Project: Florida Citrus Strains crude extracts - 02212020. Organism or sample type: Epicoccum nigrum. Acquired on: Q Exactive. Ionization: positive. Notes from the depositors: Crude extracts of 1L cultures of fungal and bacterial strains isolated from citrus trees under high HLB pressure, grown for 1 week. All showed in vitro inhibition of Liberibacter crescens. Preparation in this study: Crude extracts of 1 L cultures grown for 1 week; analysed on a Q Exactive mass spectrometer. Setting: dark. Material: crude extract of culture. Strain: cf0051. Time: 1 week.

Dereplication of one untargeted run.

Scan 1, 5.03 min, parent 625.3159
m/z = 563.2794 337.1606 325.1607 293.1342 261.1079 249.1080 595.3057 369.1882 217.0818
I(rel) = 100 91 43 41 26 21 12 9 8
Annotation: Unknown.

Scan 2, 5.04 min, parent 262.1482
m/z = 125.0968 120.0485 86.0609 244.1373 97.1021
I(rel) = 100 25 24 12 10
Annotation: Likely formula C12H23NO3S ([M+H]+, ion C12H24NO3S+). (p = 0.97).
Assigned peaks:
86.0609 C4H8NO+
97.1021 C7H13+
120.0485 C4H10NOS+
125.0968 C8H13O+
244.1373 C12H22NO2S+ loss of H2O

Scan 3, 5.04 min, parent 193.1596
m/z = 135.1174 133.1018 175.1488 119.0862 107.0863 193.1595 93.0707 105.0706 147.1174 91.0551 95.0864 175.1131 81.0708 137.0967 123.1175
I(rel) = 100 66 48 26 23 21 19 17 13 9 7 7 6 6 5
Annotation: Composition C13H21O+; not identified further. (p = 1.00).
Assigned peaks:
81.0708 C6H9+
91.0551 C7H7+
93.0707 C7H9+
95.0864 C7H11+ loss of C6H10O
105.0706 C8H9+ loss of C5H12O
107.0863 C8H11+ loss of C5H10O
119.0862 C9H11+ loss of C4H10O
123.1175 C9H15+ loss of C4H6O
133.1018 C10H13+ loss of C3H8O
135.1174 C10H15+ loss of C3H6O
137.0967 C9H13O+ loss of C4H8
147.1174 C11H15+ loss of C2H6O
175.1488 C13H19+ loss of H2O
193.1595 C13H21O+ precursor

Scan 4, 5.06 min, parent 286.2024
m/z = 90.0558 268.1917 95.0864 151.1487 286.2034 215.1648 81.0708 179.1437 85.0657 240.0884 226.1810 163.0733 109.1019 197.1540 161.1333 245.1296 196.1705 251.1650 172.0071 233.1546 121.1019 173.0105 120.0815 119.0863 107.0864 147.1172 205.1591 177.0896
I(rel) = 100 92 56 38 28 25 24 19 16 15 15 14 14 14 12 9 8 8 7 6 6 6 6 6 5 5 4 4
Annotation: Composition C15H28NO4+; not identified further. (p = 1.00).
Assigned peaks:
81.0708 C6H9+
85.0657 C5H9O+
90.0558 C3H8NO2+
95.0864 C7H11+
107.0864 C8H11+
109.1019 C8H13+
119.0863 C9H11+
120.0815 C8H10N+
121.1019 C9H13+
147.1172 C11H15+
151.1487 C11H19+
161.1333 C12H17+
179.1437 C12H19O+
196.1705 C12H22NO+ loss of C3H6O3
197.1540 C12H21O2+ loss of C3H7NO2
205.1591 C14H21O+ loss of CH7NO3
215.1648 C12H23O3+ loss of C3H5NO
226.1810 C13H24NO2+ loss of C2H4O2
233.1546 C15H21O2+ loss of 2 H2O + NH3
251.1650 C15H23O3+ loss of H2O + NH3
268.1917 C15H26NO3+ loss of H2O
286.2034 C15H28NO4+ precursor

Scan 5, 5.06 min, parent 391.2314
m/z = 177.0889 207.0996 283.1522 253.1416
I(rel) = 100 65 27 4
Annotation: [M+H]+ of Hexa(methoxymethyl)melamine (C15H30N6O6); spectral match. COCN(COC)c1nc(N(COC)COC)nc(N(COC)COC)n1.
Assigned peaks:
253.1416 C9H21N2O6+

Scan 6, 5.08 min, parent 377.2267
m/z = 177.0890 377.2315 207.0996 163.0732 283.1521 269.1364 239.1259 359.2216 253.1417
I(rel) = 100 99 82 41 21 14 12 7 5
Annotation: Unknown.

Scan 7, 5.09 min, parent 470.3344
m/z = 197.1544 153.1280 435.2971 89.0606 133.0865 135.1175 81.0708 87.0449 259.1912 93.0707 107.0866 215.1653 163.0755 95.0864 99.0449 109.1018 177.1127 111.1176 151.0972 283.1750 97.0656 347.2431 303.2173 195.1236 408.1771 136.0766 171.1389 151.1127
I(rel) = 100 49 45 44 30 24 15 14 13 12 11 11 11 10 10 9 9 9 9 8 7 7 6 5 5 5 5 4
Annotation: Likely formula C22H44O9 ([M+NH4]+, ion C22H48NO9+). (p = 0.98).
Structure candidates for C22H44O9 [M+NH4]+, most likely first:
O=C(CCCCCCCCCO)OCCOCCOCCOCCOCCOCCO (in silico), p=12%
other, p=88%
Assigned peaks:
81.0708 C6H9+
87.0449 C4H7O2+
89.0606 C4H9O2+
93.0707 C7H9+
95.0864 C7H11+
97.0656 C6H9O+
99.0449 C5H7O2+
107.0866 C8H11+
109.1018 C8H13+
111.1176 C8H15+
133.0865 C6H13O3+
135.1175 C10H15+
151.0972 C6H15O4+
151.1127 C10H15O+
153.1280 C10H17O+
163.0755 C10H11O2+
171.1389 C10H19O2+
177.1127 C8H17O4+
195.1236 C8H19O5+
197.1544 C12H21O2+
215.1653 C12H23O3+
435.2971 C22H43O8+ loss of H2O + NH3

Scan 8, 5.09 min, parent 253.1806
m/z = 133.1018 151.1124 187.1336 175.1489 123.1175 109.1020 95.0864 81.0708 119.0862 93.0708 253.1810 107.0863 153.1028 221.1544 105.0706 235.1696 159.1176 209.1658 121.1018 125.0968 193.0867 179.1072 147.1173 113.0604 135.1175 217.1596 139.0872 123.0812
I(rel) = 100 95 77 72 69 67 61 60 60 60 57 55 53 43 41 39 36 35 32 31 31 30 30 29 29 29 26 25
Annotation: Composition C15H25O3+; not identified further. (p = 1.00).
Assigned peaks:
81.0708 C6H9+
93.0708 C7H9+
95.0864 C7H11+
105.0706 C8H9+
107.0863 C8H11+
109.1020 C8H13+
113.0604 C6H9O2+
119.0862 C9H11+
121.1018 C9H13+
123.0812 C8H11O+
123.1175 C9H15+
125.0968 C8H13O+
133.1018 C10H13+
135.1175 C10H15+
147.1173 C11H15+
151.1124 C10H15O+
159.1176 C12H15+ loss of C3H10O3
175.1489 C13H19+ loss of C2H6O3
179.1072 C11H15O2+ loss of C4H10O
187.1336 C10H19O3+ loss of C5H6
217.1596 C15H21O+ loss of 2 H2O
221.1544 C14H21O2+ loss of CH4O
235.1696 C15H23O2+ loss of H2O
253.1810 C15H25O3+ precursor

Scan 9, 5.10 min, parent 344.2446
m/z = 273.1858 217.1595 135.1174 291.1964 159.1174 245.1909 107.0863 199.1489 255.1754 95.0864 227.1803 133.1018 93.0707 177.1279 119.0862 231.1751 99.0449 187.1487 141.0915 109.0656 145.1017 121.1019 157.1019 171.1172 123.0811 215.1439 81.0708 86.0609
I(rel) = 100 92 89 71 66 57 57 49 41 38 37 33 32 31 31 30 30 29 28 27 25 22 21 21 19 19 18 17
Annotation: Composition C18H34NO5+; not identified further. (p = 1.00).
Assigned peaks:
81.0708 C6H9+
93.0707 C7H9+
95.0864 C7H11+
99.0449 C5H7O2+
107.0863 C8H11+
109.0656 C7H9O+
119.0862 C9H11+
121.1019 C9H13+
123.0811 C8H11O+
133.1018 C10H13+
135.1174 C10H15+
141.0915 C8H13O2+
145.1017 C11H13+
157.1019 C12H13+
159.1174 C12H15+
171.1172 C13H15+
177.1279 C12H17O+
187.1487 C14H19+
199.1489 C15H19+
215.1439 C15H19O+
217.1595 C15H21O+
227.1803 C17H23+
231.1751 C16H23O+
245.1909 C17H25O+ loss of CH9NO4
255.1754 C18H23O+ loss of H11NO4
273.1858 C18H25O2+ loss of H9NO3
291.1964 C18H27O3+ loss of 2 H2O + NH3

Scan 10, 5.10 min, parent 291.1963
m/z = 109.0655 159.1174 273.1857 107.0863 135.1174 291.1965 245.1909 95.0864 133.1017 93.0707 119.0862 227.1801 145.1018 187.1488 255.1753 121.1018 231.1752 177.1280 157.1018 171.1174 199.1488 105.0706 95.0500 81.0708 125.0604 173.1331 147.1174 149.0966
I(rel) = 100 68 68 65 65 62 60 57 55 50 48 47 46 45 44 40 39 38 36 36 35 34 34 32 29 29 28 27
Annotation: Composition C18H27O3+; not identified further. (p = 0.99) Possibly an in-source product of 9.
Assigned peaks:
81.0708 C6H9+
93.0707 C7H9+
95.0500 C6H7O+
95.0864 C7H11+
105.0706 C8H9+
107.0863 C8H11+
109.0655 C7H9O+
119.0862 C9H11+
121.1018 C9H13+
125.0604 C7H9O2+
133.1017 C10H13+
135.1174 C10H15+
145.1018 C11H13+
147.1174 C11H15+
149.0966 C10H13O+
157.1018 C12H13+
159.1174 C12H15+
171.1174 C13H15+
173.1331 C13H17+
177.1280 C12H17O+
187.1488 C14H19+
199.1488 C15H19+ loss of C3H8O3
227.1801 C17H23+ loss of CH2O2 + H2O
231.1752 C16H23O+ loss of C2H4O2
245.1909 C17H25O+ loss of CH2O2
255.1753 C18H23O+ loss of 2 H2O
273.1857 C18H25O2+ loss of H2O
291.1965 C18H27O3+ precursor

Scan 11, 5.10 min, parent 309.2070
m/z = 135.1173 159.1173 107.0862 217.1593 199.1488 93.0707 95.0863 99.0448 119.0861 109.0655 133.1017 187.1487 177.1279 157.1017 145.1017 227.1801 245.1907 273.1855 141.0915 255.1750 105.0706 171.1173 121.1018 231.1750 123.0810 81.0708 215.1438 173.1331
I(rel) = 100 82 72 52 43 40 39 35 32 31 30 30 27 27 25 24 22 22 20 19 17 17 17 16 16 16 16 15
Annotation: Composition C18H29O4+; not identified further. (p = 1.00).
Assigned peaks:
81.0708 C6H9+
93.0707 C7H9+
95.0863 C7H11+
99.0448 C5H7O2+
105.0706 C8H9+
107.0862 C8H11+
109.0655 C7H9O+
119.0861 C9H11+
121.1018 C9H13+
123.0810 C8H11O+
133.1017 C10H13+
135.1173 C10H15+
141.0915 C8H13O2+
145.1017 C11H13+
157.1017 C12H13+
159.1173 C12H15+
173.1331 C13H17+
177.1279 C12H17O+
187.1487 C14H19+
199.1488 C15H19+
215.1438 C15H19O+ loss of C3H10O3
217.1593 C15H21O+ loss of C3H8O3
227.1801 C17H23+ loss of CH6O4
231.1750 C16H23O+ loss of C2H6O3
245.1907 C17H25O+ loss of CH2O2 + H2O
255.1750 C18H23O+ loss of 3 H2O
273.1855 C18H25O2+ loss of 2 H2O

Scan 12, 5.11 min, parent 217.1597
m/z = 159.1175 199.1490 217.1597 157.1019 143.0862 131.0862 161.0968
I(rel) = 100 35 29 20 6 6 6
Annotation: Composition C15H21O+; not identified further. (p = 1.00) Co-elutes with 8, which gives this ion as a fragment: possibly formed in the source.
Assigned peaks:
131.0862 C10H11+ loss of C5H10O
143.0862 C11H11+ loss of C4H10O
157.1019 C12H13+ loss of C3H8O
159.1175 C12H15+ loss of C3H6O
161.0968 C11H13O+ loss of C4H8
199.1490 C15H19+ loss of H2O
217.1597 C15H21O+ precursor

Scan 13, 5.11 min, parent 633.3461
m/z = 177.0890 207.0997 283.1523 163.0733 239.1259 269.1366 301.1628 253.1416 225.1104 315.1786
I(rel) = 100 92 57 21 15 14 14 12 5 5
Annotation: No confident match or formula.

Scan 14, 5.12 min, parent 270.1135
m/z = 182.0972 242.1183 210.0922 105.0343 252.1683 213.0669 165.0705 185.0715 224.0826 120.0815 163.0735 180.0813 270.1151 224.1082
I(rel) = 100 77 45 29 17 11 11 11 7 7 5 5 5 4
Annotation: Likely formula C16H15NO3 ([M+H]+, ion C16H16NO3+). (p = 0.94).
Assigned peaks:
105.0343 C7H5O+
120.0815 C8H10N+
165.0705 C13H9+
180.0813 C13H10N+ loss of C3H6O3
182.0972 C13H12N+ loss of C3H4O3
210.0922 C14H12NO+ loss of C2H4O2
224.1082 C15H14NO+ loss of CH2O2
242.1183 C15H16NO2+ loss of CO
270.1151 C16H16NO3+ precursor

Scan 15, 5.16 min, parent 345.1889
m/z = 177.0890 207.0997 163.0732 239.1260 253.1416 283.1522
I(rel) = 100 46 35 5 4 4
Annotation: No annotation.

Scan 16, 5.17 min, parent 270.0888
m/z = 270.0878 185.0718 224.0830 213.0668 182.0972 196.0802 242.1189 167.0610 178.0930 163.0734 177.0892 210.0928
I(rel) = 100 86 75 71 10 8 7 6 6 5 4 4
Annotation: Likely formula C14H11N3O3 ([M+H]+, ion C14H12N3O3+). (p = 0.97).
Structure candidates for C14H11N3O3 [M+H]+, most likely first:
O=C(O)CNC(=O)c1nccc2c1[nH]c1ccccc12 (in silico), p=13%
O=C(O)CNC(=O)c1cc2c(cn1)[nH]c1ccccc12 (in silico), p=7%
other, p=80%
Assigned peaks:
167.0610 C11H7N2+
182.0972 C13H12N+ loss of CN2O3
185.0718 C11H9N2O+ loss of C3H3NO2
213.0668 C12H9N2O2+ loss of C2H3NO
224.0830 C13H10N3O+ loss of CH2O2
270.0878 C14H12N3O3+ precursor

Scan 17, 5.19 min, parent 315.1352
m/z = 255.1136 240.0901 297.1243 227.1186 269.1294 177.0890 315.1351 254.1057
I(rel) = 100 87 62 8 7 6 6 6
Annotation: Likely formula C17H18N2O4 ([M+H]+, ion C17H19N2O4+). (p = 0.95).
Assigned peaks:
227.1186 C14H15N2O+ loss of C3H4O3
240.0901 C14H12N2O2+•
255.1136 C15H15N2O2+ loss of C2H4O2
269.1294 C16H17N2O2+ loss of CH2O2
297.1243 C17H17N2O3+ loss of H2O
315.1351 C17H19N2O4+ precursor

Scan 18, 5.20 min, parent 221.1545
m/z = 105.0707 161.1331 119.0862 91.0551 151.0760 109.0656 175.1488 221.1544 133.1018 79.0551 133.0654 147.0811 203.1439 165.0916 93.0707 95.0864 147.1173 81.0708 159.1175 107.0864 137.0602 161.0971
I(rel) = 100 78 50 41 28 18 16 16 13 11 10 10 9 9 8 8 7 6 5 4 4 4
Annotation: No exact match. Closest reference: Dihydrojasmonic Acid, CCCCCC1C(=O)CCC1CC(=O)O ([M+H-H2O]+ 195.1380), shifted by +26.0157 (+C2H2). That gives C14H21O2+. Reads as C2H2 more (two carbons and a double bond).
Assigned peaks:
79.0551 C6H7+
81.0708 C6H9+
91.0551 C7H7+
93.0707 C7H9+
95.0864 C7H11+
105.0707 C8H9+
107.0864 C8H11+
109.0656 C7H9O+
119.0862 C9H11+
133.0654 C9H9O+ loss of C5H12O
133.1018 C10H13+ loss of C4H8O2
147.0811 C10H11O+ loss of C4H10O
147.1173 C11H15+ loss of C3H6O2
151.0760 C9H11O2+ loss of C5H10
159.1175 C12H15+ loss of C2H6O2
161.0971 C11H13O+ loss of C3H8O
161.1331 C12H17+ loss of C2H4O2
165.0916 C10H13O2+ loss of C4H8
175.1488 C13H19+ loss of CH2O2
203.1439 C14H19O+ loss of H2O
221.1544 C14H21O2+ precursor

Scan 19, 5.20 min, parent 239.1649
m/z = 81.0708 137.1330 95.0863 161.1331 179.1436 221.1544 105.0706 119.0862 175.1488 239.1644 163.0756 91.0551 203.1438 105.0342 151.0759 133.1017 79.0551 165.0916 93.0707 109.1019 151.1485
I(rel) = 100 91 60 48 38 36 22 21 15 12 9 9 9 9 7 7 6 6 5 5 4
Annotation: Composition C14H23O3+; not identified further. (p = 0.96).
Assigned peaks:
79.0551 C6H7+
81.0708 C6H9+
91.0551 C7H7+
93.0707 C7H9+
95.0863 C7H11+
105.0342 C7H5O+
105.0706 C8H9+
109.1019 C8H13+
119.0862 C9H11+
133.1017 C10H13+
137.1330 C10H17+
151.0759 C9H11O2+ loss of C5H12O
151.1485 C11H19+ loss of C3H4O3
161.1331 C12H17+ loss of C2H6O3
165.0916 C10H13O2+ loss of C4H10O
175.1488 C13H19+ loss of CH2O2 + H2O
179.1436 C12H19O+ loss of C2H4O2
203.1438 C14H19O+ loss of 2 H2O
221.1544 C14H21O2+ loss of H2O
239.1644 C14H23O3+ precursor

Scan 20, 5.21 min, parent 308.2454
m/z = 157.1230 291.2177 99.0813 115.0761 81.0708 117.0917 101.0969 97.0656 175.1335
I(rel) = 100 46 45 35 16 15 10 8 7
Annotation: Likely formula C15H30O5 ([M+NH4]+, ion C15H34NO5+). (p = 0.91).
Assigned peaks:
81.0708 C6H9+
97.0656 C6H9O+
99.0813 C6H11O+
101.0969 C6H13O+
115.0761 C6H11O2+
117.0917 C6H13O2+
157.1230 C9H17O2+
175.1335 C9H19O3+
291.2177 C15H31O5+ loss of NH3
